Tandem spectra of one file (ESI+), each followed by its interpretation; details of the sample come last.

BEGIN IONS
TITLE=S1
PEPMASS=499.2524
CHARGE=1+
121.0836 1
142.0426 1
245.0843 5 C17H11NO+•
250.1230 1 C17H16NO+
251.1377 2 C11H20N2NaO3+
271.1052 2
289.1167 10 C13H18N2NaO4+
342.1391 13
342.1627 1 C13H25N3NaO6+
368.1617 2
386.1672 19 C18H25N3NaO5+
415.1940 2 C19H28N4NaO5+ (loss of C5H8O)
427.2045 3
427.2172 2
445.2273 3
455.2208 2
455.2424 5 C23H34N3NaO5+•
497.6773 5
499.2521 100 C24H36N4NaO6+ (precursor)
END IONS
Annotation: Ion C24H36N4NaO6+, likely [M+Na]+ of C24H36N4O6; structure open. This ion alone may not settle the call. (p = 0.92). Observed at 683 s.

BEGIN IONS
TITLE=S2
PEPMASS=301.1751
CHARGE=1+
69.0707 11 C5H9+
70.0677 45
86.0985 50
116.0707 33 C5H10NO2+
158.1176 100 C8H16NO2+
171.0867 18
END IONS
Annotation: Ion C14H25N2O5+, likely [M+H]+ of C14H24N2O5; structure open. Class: Carboxylic acids and derivatives. (p = 0.97). Observed at 686 s.
Structure candidates for C14H24N2O5 [M+H]+, most likely first: CCC(C)C(NC(=O)C(C)O)C(=O)N1CCCC1C(=O)O (in silico), p=0.14; something else, p=0.86

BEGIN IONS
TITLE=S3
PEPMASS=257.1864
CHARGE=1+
70.0672 88
86.0974 19 C5H12N+
116.0721 3
144.1021 100 C7H14NO2+
END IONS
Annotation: Ion C13H25N2O3+, likely [M+H]+ of C13H24N2O3; structure open. Class: Carboxylic acids and derivatives. (p = 0.99). Observed at 694 s.
Structure candidates for C13H24N2O3 [M+H]+, most likely first: CCOC(=O)C1CCCN1C(=O)C(N)C(C)CC, p=0.45; something else, p=0.55

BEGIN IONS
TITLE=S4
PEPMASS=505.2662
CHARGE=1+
70.0678 25
120.0812 24 C8H10N+
183.1477 6
186.0898 4
229.1547 100 C11H21N2O3+
249.1233 17 C13H17N2O3+
277.1190 11 C14H17N2O4+
487.2591 2
505.2675 9 C25H37N4O7+ (precursor)
END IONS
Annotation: Ion C25H37N4O7+, likely [M+H]+ of C25H36N4O7; structure open. (p = 0.99). Observed at 698 s.

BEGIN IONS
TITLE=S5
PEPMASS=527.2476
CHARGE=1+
142.0620 2 C5H8N3O2+
167.0756 1
170.0439 2
251.1387 11 C13H19N2O3+
282.0699 6 C9H13N3NaO6+
298.0743 1
299.0953 6 C9H16N4NaO6+
317.1086 12
317.1244 4 C15H17N4O4+
414.1672 35
527.2474 100 C25H36N4NaO7+ (precursor)
END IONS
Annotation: Ion C25H36N4NaO7+, likely [M+Na]+ of C25H36N4O7; structure open. This ion alone may not settle the call. (p = 0.93). Observed at 699 s.

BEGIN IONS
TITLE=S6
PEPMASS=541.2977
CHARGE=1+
70.0643 3
84.0477 16
86.0980 21
129.0667 25 C5H9N2O2+
167.0858 5 C13H11+
189.1196 13
212.1023 13
223.0733 8 C11H7N6+
227.1653 3
240.0970 44
302.1906 5
302.2126 5 C19H28NO2+
325.1840 15 C10H25N6O6+
353.1829 100 C16H25N4O5+
438.2662 6
438.2824 11
466.2404 6
466.2677 30 C22H36N5O6+ (loss of C2H5NO2)
END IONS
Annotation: Ion C24H41N6O8+, likely [M+H]+ of C24H40N6O8; structure open. (p = 0.95). Observed at 701 s.

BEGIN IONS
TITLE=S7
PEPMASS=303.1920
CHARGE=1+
55.0579 9
69.0723 10
72.0830 48
86.0985 57
102.0559 3
118.0899 6
132.1028 15 C6H14NO2+
144.1026 63 C7H14NO2+
158.1181 100 C8H16NO2+
172.0945 5
186.1138 6 C9H16NO3+
END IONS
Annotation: Ion C14H27N2O5+, likely [M+H]+ of C14H26N2O5; structure open. (p = 1.00). Observed at 711 s.

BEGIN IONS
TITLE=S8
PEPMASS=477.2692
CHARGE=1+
70.0671 22
120.0813 12 C8H10N+
158.0986 2
176.1068 18 C11H14NO+
181.1015 3
183.1513 2
186.0910 3
221.1258 8
229.1546 100 C11H21N2O3+
249.1301 3
330.2044 4
459.2519 5
END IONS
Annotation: Ion C24H37N4O6+, likely [M+H]+ of C24H36N4O6; structure open. (p = 0.99). Observed at 713 s.
Structure candidates for C24H36N4O6 [M+H]+, most likely first: CC(C)CC(NC(=O)C1CCCN1C(=O)C(NC(=O)C(N)Cc1ccccc1)C(C)O)C(=O)O (in silico), p=0.09; CCC(C)C(NC(=O)C1CCCN1C(=O)C(NC(=O)C(N)Cc1ccccc1)C(C)O)C(=O)O (in silico), p=0.06; something else, p=0.85

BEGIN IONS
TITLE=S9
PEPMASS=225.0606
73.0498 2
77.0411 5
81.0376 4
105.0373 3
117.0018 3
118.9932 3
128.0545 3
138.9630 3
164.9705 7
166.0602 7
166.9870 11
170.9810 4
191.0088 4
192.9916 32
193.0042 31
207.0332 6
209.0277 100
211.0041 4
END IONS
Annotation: Not annotated. Observed at 718 s.

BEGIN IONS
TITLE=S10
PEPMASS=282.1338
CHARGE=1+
91.0552 31 C7H7+
107.0478 4
119.0486 17 C8H7O+
136.0751 100 C8H10NO+
147.0834 3
193.0852 3
208.0968 28 C11H14NO3+ (loss of C3H6O2)
END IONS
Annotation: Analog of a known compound (CCOC(=O)C(Cc1ccc(O)cc1)NC(C)=O); mass difference +30.0106, +CH2O. Formula C14H19NO5, [M+H]+. Observed at 724 s.

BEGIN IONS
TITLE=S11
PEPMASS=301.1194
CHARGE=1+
70.0651 43 C4H8N+
86.0983 4
91.0554 8 C7H7+
103.0474 26
116.0619 41 C9H8+•
128.0529 27
130.0652 75 C9H8N+
158.0607 40 C10H8NO+
158.1166 5
171.0902 39
172.9409 11
176.0710 28 C10H10NO2+
204.0621 27
227.1224 58
255.1195 27
301.1194 100 C16H17N2O4+ (precursor)
END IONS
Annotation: Ion C16H17N2O4+, likely [M+H]+ of C16H16N2O4; structure open. (p = 0.93). Observed at 726 s.

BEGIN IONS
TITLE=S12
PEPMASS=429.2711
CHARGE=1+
70.0662 30 C4H8N+
72.0808 2
86.0964 6 C5H12N+
87.0561 2
116.0678 2
128.1068 4
171.1483 3
173.1281 15 C8H17N2O2+
183.1474 5
201.1161 2
229.1543 100 C11H21N2O3+
END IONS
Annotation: Ion C20H37N4O6+, likely [M+H]+ of C20H36N4O6; structure open. (p = 0.96). Observed at 729 s.
Structure candidates for C20H36N4O6 [M+H]+, most likely first: CCC(C)C(NC(=O)C1CCCN1C(=O)C(NC(=O)C(N)C(C)O)C(C)C)C(=O)O (in silico), p=0.09; CC(C)CC(NC(=O)C1CCCN1C(=O)C(NC(=O)C(N)C(C)O)C(C)C)C(=O)O (in silico), p=0.03; something else, p=0.88

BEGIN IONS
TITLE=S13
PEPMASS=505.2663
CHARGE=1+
70.0674 22
120.0810 20 C8H10N+
183.1499 2
186.0939 4
229.1547 100 C11H21N2O3+
249.1232 19 C13H17N2O3+
277.1189 10 C14H17N2O4+
487.2533 2
505.2663 6 C25H37N4O7+ (precursor)
END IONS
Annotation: Ion C25H37N4O7+, likely [M+H]+ of C25H36N4O7; structure open. (p = 0.99). Observed at 729 s.

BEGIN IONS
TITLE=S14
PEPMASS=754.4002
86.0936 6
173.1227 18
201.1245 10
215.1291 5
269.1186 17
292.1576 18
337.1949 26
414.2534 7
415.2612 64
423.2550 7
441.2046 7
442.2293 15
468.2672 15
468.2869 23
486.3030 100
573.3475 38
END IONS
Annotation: No annotation. Observed at 729 s.

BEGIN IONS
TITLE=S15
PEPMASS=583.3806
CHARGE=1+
70.0660 4 C4H8N+
86.0967 6 C5H12N+
130.0495 4 C5H8NO3+
147.0759 13 C5H11N2O3+
199.1790 12
227.1026 5 C10H15N2O4+
227.1750 12 C12H23N2O2+
244.1287 100 C10H18N3O4+
340.2563 2
357.2139 9 C16H29N4O5+
583.3795 26 C28H51N6O7+ (precursor)
END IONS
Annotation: Ion C28H51N6O7+, likely [M+H]+ of C28H50N6O7; structure open. (p = 0.99). Observed at 730 s.
Structure candidates for C28H50N6O7 [M+H]+, most likely first: CCC(C)C(N)C(=O)NC(C(=O)NC(C(=O)N1CCCC1C(=O)NC(CCC(N)=O)C(=O)O)C(C)CC)C(C)CC (in silico), p=0.04; CCC(C)C(NC(=O)C(N)CC(C)C)C(=O)NC(C(=O)N1CCCC1C(=O)NC(CCC(N)=O)C(=O)O)C(C)CC (in silico), p=0.03; CC(C)CC(N)C(=O)NC(CC(C)C)C(=O)NC(CC(C)C)C(=O)N1CCCC1C(=O)NC(CCC(N)=O)C(=O)O, p=0.03; something else, p=0.90

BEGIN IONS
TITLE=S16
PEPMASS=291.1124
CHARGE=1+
140.0507 3
167.0668 3
182.0850 3
205.0751 5
206.0842 10 C14H10N2+•
217.0911 2
218.0915 3
219.0903 3
229.0794 5
230.0844 17 C16H10N2+•
231.0927 13 C16H11N2+ (loss of C2H4O2)
232.1006 13 C16H12N2+•
233.1102 5
242.0830 13 C17H10N2+•
243.0932 100 C17H11N2+ (loss of CH4O2)
244.1000 9
245.1080 53 C17H13N2+ (loss of CH2O2)
256.0968 2
259.0865 11 C17H11N2O+ (loss of CH4O)
260.0965 2
261.1036 6 C17H13N2O+ (loss of CH2O)
272.0945 4
273.1010 13
291.1130 29 C18H15N2O2+ (precursor)
END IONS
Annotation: Ion C18H15N2O2+, likely [M+H]+ of C18H14N2O2; structure open. (p = 0.94). Observed at 732 s.

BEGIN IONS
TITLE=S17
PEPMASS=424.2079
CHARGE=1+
72.0420 10
72.0522 3
86.0967 18 C5H12N+
117.0644 8
118.0505 23 C4H8NO3+
186.1146 13 C12H14N2+•
231.1347 100 C10H19N2O4+
259.1242 14 C18H15N2+
259.1325 14 C16H19O3+
END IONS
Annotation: Ion C20H30N3O7+, likely [M+H]+ of C20H29N3O7; structure open. (p = 0.98). Observed at 736 s.

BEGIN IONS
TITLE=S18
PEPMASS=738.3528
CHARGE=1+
70.0645 6 C4H8N+
132.1006 4
152.0724 4 C5H11FNO3+
188.0856 5 C7H14N3OS+
229.1529 56 C9H20F3N2O+
269.1267 34 C14H16F3N2+
297.1215 11
299.1381 40
309.1223 9
317.1577 17
327.1345 10
335.1571 13
410.1732 12
426.1616 26
426.1805 7
438.1652 20
456.1729 55
456.1978 5
523.2269 5
654.2973 6
654.3241 8
666.3007 12 C37H43F3N3O3S+ (loss of C4H8O)
666.3289 10 C41H43F3N3O2+ (loss of H8O2S)
666.3575 6
684.2900 13
684.3324 100 C39H49F3NO4S+ (loss of C2H2N2)
720.2998 7
720.3450 47 C41H49F3N3O3S+ (loss of H2O)
END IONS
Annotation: Level 4: C41H50F3N3O4S | [M+H]+. Observed at 739 s.

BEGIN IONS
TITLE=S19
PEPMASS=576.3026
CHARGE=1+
70.0674 12
120.0809 19 C8H10N+
132.1025 6 C6H14NO2+
181.0982 5 C9H13N2O2+
183.1472 5
191.1177 28 C11H15N2O+
209.0912 5
219.1118 18 C10H13N5O+•
229.1548 100 C11H21N2O3+
277.1186 2
340.1862 5 C16H26N3O5+
348.1619 7
358.1995 9
445.2128 2
558.2970 2
END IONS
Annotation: Ion C28H42N5O8+, likely [M+H]+ of C28H41N5O8; structure open. (p = 0.99). Observed at 743 s.

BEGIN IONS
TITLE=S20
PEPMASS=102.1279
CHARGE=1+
56.0523 5
58.0657 100 C3H8N+ (loss of C3H8)
60.9838 8
60.9909 35
74.1022 27
102.1241 31
END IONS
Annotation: Ion C6H16N+, likely [M+H]+ of C6H15N; structure open. (p = 0.95). Observed at 746 s.
Structure candidates for C6H15N [M+H]+, most likely first: Triethylamine, CCN(CC)CC, p=0.30; 1,3-Dimethylbutylamine, CC(C)CC(C)N, p=0.10; Dipropylamine, CCCNCCC, p=0.09; hexylamine, CCCCCCN, p=0.08; N,N-dimethylbutylamine, CCCCN(C)C, p=0.08; something else, p=0.35

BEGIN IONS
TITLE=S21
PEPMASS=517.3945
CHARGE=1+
72.0791 6
86.0969 16 C5H12N+
86.1042 2
128.0530 5
146.1157 35
146.1265 8
259.2020 100 C13H27N2O3+
END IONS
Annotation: Composition C26H53N4O6+; not identified further. (p = 0.98). Observed at 768 s.

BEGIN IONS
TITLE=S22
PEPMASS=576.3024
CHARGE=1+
70.0676 12
86.0952 2
102.0533 2
120.0811 18 C8H10N+
132.1016 4
181.0919 6
191.1161 19
209.0852 5
219.1111 12
227.0907 3
229.1535 100
340.1745 3
348.1480 7
358.1959 10 C16H28N3O6+
END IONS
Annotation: Ion C28H42N5O8+, likely [M+H]+ of C28H41N5O8; structure open. (p = 0.98). Observed at 772 s.

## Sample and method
Source given for the study: vinegar
Acquired on: Agilent 5977B,  TripleTOF5600
Material: commercial vinegar
Study: Comprehensive Metabolomic Comparison of Five Cereal Vinegars Using Non-Targeted and Chemical Isotope Labeling LC-MS Analysis
Keywords: GC-MS, LC-MS
